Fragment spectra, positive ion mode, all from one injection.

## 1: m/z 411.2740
low: 71.050 [C4H7O+]; 97.065 [C6H9O+]; 99.044 [C5H7O2+]; 109.065 [C7H9O+]; 165.164 [C12H21+]
mid: 97.101 [C7H13+]; 123.117 [C9H15+]
high: 71.086 [C5H11+]; 81.034 [C5H5O+]; 81.070 [C6H9+]; 83.086 [C6H11+]; 85.065 [C5H9O+]; 85.101 [C6H13+]; 95.086 [C7H11+]; 109.028 [C6H5O2+]; 109.101 [C8H13+]; 127.039 [C6H7O3+]; 183.175 [C12H23O+]; 411.274 [precursor]
Interpretation: The ion is C23H39O6+. (p = 0.92). RT 13.4 min.

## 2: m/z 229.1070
low: 71.049 [C4H7O+]; 85.029 [C4H5O2+]; 103.075; 145.101
mid: 97.028 [C5H5O2+]; 109.029 [C6H5O2+]; 109.101 [C8H13+]; 145.050 [C6H9O4+ (loss of C5H8O)]
high: 81.034 [C5H5O+]; 85.065 [C5H9O+]; 99.044 [C5H7O2+]; 127.039 [C6H7O3+]; 229.107 [precursor]
Interpretation: The ion is C11H17O5+. (p = 1.00). RT 13.4 min.

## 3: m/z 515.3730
low: 95.049 [C6H7O+]; 97.101 [C7H13+]; 173.133 [C13H17+]; 447.347 [C28H47O4+ (loss of C4H4O)]
mid: 91.054 [C7H7+]; 97.065 [C6H9O+]; 105.070 [C8H9+]; 109.101 [C8H13+]; 117.070 [C9H9+]; 119.086 [C9H11+]; 121.101 [C9H13+]; 131.086 [C10H11+]; 133.101 [C10H13+]; 145.101 [C11H13+]; 159.117 [C12H15+]
high: 79.054 [C6H7+]; 81.070 [C6H9+]; 93.070 [C7H9+]; 95.086 [C7H11+]; 107.086 [C8H11+]; 135.117 [C10H15+]; 515.374 [precursor]
Interpretation: The ion is C32H51O5+. (p = 0.99). RT 13.5 min.

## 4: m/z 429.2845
low: 85.028 [C4H5O2+]; 97.101 [C7H13+]; 103.075; 123.117 [C9H15+]; 145.050 [C6H9O4+]; 165.164 [C12H21+]; 411.275
mid: 81.070 [C6H9+]; 83.086 [C6H11+]; 99.044 [C5H7O2+]; 229.107 [C11H17O5+]; 327.217 [C18H31O5+]
high: 71.086 [C5H11+]; 81.034 [C5H5O+]; 85.065 [C5H9O+]; 85.101 [C6H13+]; 95.086 [C7H11+]; 97.029 [C5H5O2+]; 109.029 [C6H5O2+]; 109.101 [C8H13+]; 127.039 [C6H7O3+]; 183.175 [C12H23O+]
Interpretation: The ion is C23H41O7+. (p = 0.94). RT 13.4 min.

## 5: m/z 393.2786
mid: 79.054 [C6H7+]; 109.065 [C7H9O+]; 109.101 [C8H13+]; 135.117 [C10H15+]; 143.086 [C11H11+]; 147.117 [C11H15+]; 171.117 [C13H15+]
high: 81.070 [C6H9+]; 91.054 [C7H7+]; 93.070 [C7H9+]; 95.049 [C6H7O+]; 95.085 [C7H11+]; 105.070 [C8H9+]; 107.085 [C8H11+]; 119.086 [C9H11+]; 121.101 [C9H13+]; 131.086 [C10H11+]; 133.101 [C10H13+]; 145.101 [C11H13+]; 157.101 [C12H13+]; 159.117 [C12H15+]; 173.132 [C13H17+]
Interpretation: Ion C27H37O2+, likely [M+H]+ of C27H36O2; structure open. Class: Prenol lipids. (p = 0.75). RT 13.7 min.
Structure candidates for C27H36O2 [M+H]+, most likely first: 3-hydroxy-10'-apo-alpha-carotenal, CC(C=CC=O)=CC=CC=C(C)C=CC=C(C)C=CC1C(C)=CC(O)CC1(C)C, p=0.37 | none of these, p=0.63

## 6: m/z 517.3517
mid: 95.049 [C6H7O+]; 97.101 [C7H13+]; 107.086 [C8H11+]; 109.101 [C8H13+]; 131.085 [C10H11+]; 133.101 [C10H13+]; 147.117 [C11H15+]; 211.133 [C12H19O3+]
high: 79.054 [C6H7+]; 81.034 [C5H5O+]; 81.070 [C6H9+]; 83.086 [C6H11+]; 91.054 [C7H7+]; 93.070 [C7H9+]; 95.086 [C7H11+]; 105.070 [C8H9+]; 119.086 [C9H11+]; 121.101 [C9H13+]; 193.122 [C12H17O2+]; 262.253; 499.342 [C31H47O5+ (loss of H2O)]; 517.351 [precursor]
Interpretation: The ion is C31H49O6+. (p = 0.98). RT 13.6 min.

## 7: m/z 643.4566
mid: 91.054 [C7H7+]; 105.070 [C8H9+]; 109.101 [C8H13+]; 117.070 [C9H9+]; 119.085 [C9H11+]; 121.101 [C9H13+]; 131.086 [C10H11+]; 145.101 [C11H13+]; 217.159 [C15H21O+]; 625.447 [C39H61O6+ (loss of H2O)]
high: 79.054 [C6H7+]; 81.070 [C6H9+]; 93.070 [C7H9+]; 95.049 [C6H7O+]; 95.085 [C7H11+]; 107.086 [C8H11+]; 109.065 [C7H9O+]; 113.060 [C6H9O2+]; 135.080 [C9H11O+]; 273.184 [C18H25O2+]; 291.195 [C18H27O3+]; 335.258 [C21H35O3+]
Interpretation: Best ion formula, uncertain: C39H63O7+. (p = 0.89). RT 13.7 min.

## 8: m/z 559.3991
mid: 95.049 [C6H7O+]; 109.101 [C8H13+]; 121.101 [C9H13+]; 129.070 [C10H9+]; 131.086 [C10H11+]; 133.101 [C10H13+]; 145.101 [C11H13+]; 161.133 [C12H17+]; 207.138 [C13H19O2+]
high: 79.054 [C6H7+]; 81.070 [C6H9+]; 91.054 [C7H7+]; 93.070 [C7H9+]; 95.086 [C7H11+]; 105.070 [C8H9+]; 107.085 [C8H11+]; 119.086 [C9H11+]; 147.117 [C11H15+]; 171.117 [C13H15+]; 281.174 [C16H25O4+]; 335.258 [C21H35O3+]; 541.388 [C34H53O5+ (loss of H2O)]
Interpretation: Best ion formula, uncertain: C34H55O6+. (p = 0.81). RT 13.7 min.

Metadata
Species: Solanum lycopersicum
Mass spectrometer: Q Exactive
Study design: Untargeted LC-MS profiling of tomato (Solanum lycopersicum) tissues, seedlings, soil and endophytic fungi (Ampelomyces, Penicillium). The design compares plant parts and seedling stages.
Time: 3 days post planting
Method: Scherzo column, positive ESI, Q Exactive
Extract: methanol-water (1:1)
Material: Seedling
Title: Tomato Endophyte Positive Mode
MassIVE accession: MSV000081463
